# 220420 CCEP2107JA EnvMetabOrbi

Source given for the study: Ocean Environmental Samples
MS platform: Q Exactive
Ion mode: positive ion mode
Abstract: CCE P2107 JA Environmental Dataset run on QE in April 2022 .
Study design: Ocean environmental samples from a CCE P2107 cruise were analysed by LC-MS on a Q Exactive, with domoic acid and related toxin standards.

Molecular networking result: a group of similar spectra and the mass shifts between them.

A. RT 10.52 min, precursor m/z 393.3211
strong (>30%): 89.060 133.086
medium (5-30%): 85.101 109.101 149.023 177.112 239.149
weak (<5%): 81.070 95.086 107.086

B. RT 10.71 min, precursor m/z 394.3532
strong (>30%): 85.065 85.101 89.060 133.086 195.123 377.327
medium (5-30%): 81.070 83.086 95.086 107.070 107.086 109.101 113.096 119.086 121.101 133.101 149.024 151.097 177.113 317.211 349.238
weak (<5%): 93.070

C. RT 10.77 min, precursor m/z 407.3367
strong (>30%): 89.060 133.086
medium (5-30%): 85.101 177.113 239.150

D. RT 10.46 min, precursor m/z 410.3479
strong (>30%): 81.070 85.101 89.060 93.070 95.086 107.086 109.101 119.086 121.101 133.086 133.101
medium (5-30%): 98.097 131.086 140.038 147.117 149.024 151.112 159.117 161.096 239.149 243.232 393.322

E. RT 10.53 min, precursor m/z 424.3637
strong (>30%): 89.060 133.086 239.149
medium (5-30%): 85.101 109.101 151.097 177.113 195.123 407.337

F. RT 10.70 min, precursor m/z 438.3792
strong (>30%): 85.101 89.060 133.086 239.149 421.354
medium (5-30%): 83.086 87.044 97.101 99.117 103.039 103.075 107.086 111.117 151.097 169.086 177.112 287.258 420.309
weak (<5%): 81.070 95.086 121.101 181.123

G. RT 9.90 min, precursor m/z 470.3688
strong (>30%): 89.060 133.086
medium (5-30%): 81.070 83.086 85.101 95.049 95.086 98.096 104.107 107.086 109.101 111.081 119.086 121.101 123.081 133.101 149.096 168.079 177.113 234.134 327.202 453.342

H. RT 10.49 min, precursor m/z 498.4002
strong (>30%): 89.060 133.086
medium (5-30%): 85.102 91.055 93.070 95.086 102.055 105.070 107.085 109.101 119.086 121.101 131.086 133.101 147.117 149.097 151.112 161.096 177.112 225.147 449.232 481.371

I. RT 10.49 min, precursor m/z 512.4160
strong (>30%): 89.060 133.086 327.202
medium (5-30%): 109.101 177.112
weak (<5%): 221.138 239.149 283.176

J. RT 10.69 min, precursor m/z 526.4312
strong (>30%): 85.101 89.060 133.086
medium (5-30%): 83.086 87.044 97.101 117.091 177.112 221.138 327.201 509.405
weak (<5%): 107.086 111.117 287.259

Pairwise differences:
E to I: +88.052, +C4H8O2
A to E: +31.043, +CH5N
E to F: +14.015, +CH2
H to I: +14.016, +CH2
G to I: +42.047, +C3H6
A to C: +14.016, +CH2
F to J: +88.052, +C4H8O2
B to F: +44.026, +C2H4O
D to G: +60.021, +C2H4O2

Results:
E: Laureth-5, CCCCCCCCCCCCOCCOCCOCCOCCOCCO or a close isomer (C22H46O6, [M+NH4]+). Class: Organooxygen compounds.
I: Assigned ions: 327.202 C14H31O8+, 239.149 C10H23O6+, 221.138 C10H21O5+, 177.112 C8H17O4+, 109.101 C8H13+, 89.060 C4H9O2+. Likely formula C26H54O8 ([M+NH4]+, ion C26H58NO8+). Class: Organooxygen compounds.
A: Likely formula C21H44O6 ([M+H]+, ion C21H45O6+). Class: Organooxygen compounds.
F: Likely formula C23H48O6 ([M+NH4]+, ion C23H52NO6+). Class: Organooxygen compounds.
H: Composition C25H56NO8+; not identified further. Class: Organooxygen compounds.
G: Composition C23H52NO8+; not identified further.
C: Formula C22H46O6, ion [M+H]+. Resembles Laureth-5 (CCCCCCCCCCCCOCCOCCOCCOCCOCCO) but not peak for peak; possibly an isomer. Branching and double-bond position are not determined by this spectrum. Belongs to Organic oxygen compounds / Organooxygen compounds.
J: Likely formula C27H56O8 ([M+NH4]+, ion C27H60NO8+). Class: Organooxygen compounds.
B: Likely formula C21H44O5 ([M+NH4]+, ion C21H48NO5+). Class: Organooxygen compounds.
D: Peaks explained: 109.101 C8H13+, 107.086 C8H11+, 95.086 C7H11+, 93.070 C7H9+, 85.101 C6H13+, 81.070 C6H9+. Composition C21H48NO6+; not identified further. Class: Organooxygen compounds.
